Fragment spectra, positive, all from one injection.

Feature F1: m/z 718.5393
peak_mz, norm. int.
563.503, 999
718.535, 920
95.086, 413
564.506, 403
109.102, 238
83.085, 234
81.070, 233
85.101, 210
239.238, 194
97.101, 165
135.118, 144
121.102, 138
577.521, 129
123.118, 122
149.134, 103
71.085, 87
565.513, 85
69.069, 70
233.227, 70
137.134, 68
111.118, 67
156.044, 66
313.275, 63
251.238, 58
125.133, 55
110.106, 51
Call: Assigned ions: 563.503 C36H67O4+, 239.238 C16H31O+, 135.118 C10H15+, 109.102 C8H13+, 97.101 C7H13+, 95.086 C7H11+. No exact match. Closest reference: PC 30:0 ([M+H]+ 706.5381), shifted by +12.0000 (+C). That gives C39H76NO8P ([M+H]+). Treat the relationship as a lead only. Retention 18.2 min.

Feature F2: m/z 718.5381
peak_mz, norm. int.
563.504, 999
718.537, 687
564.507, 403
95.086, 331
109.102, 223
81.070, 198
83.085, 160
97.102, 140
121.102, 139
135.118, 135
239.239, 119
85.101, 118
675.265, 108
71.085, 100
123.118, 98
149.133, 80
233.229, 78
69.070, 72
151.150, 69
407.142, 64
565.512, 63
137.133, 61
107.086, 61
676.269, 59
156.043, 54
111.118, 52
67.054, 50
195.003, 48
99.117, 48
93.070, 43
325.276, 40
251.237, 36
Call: Fragments: 563.504 C36H67O4+, 109.102 C8H13+, 97.102 C7H13+, 95.086 C7H11+, 83.085 C6H11+, 81.070 C6H9+. The ion is C39H77NO8P+. Likely class: Glycerophospholipids. Retention 17.2 min.

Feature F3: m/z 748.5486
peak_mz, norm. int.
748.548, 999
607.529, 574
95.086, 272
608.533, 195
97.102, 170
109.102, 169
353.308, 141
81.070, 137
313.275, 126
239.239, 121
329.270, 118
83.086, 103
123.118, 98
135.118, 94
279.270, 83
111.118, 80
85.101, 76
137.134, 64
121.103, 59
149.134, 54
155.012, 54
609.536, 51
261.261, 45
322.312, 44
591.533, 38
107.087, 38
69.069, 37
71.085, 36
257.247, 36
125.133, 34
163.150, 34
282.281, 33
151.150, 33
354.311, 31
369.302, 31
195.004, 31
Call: Main product ions: 353.308 C22H41O3+, 109.102 C8H13+, 97.102 C7H13+, 95.086 C7H11+. The ion is C40H79NO9P+. Likely class: Glycerophospholipids. Retention 17.6 min.

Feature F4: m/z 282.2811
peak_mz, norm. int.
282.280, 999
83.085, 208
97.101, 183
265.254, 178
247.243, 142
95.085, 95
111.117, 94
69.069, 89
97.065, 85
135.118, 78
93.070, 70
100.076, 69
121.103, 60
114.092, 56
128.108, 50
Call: Fragment formulas: 97.101 C7H13+, 83.085 C6H11+. [M+H]+ of C18H35NO. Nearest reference: FA 18:1 amide; the fit is partial. The chain is known only by its carbons and double bonds. Class: fatty acid amide. Retention 14.9 min.

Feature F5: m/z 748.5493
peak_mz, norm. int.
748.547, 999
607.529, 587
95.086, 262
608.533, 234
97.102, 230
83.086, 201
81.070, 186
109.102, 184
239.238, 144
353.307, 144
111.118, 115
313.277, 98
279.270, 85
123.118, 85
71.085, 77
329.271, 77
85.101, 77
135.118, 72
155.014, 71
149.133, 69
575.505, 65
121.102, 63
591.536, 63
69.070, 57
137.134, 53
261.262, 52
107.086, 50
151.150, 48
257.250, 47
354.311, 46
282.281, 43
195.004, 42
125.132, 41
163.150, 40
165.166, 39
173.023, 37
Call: Fragment formulas: 607.529 C38H71O5+, 97.102 C7H13+, 95.086 C7H11+. The ion is C40H79NO9P+. Likely class: Glycerophospholipids. Retention 18.9 min.

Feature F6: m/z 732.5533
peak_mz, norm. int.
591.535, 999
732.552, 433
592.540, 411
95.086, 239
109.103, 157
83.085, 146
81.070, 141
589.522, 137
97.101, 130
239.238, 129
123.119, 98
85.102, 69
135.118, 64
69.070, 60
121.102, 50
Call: Fragment formulas: 591.535 C38H71O4+, 95.086 C7H11+. The ion is C40H79NO8P+. Likely class: Glycerophospholipids. Retention 16.6 min.

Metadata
Organism or sample type: Burkholderia
MS platform: impact
Strain: Burkholderia cenocepacia J2315
Medium: LB
Extract: solid-phase extraction
Time: 24 h
Study: Burkholderia trimethoprim LB
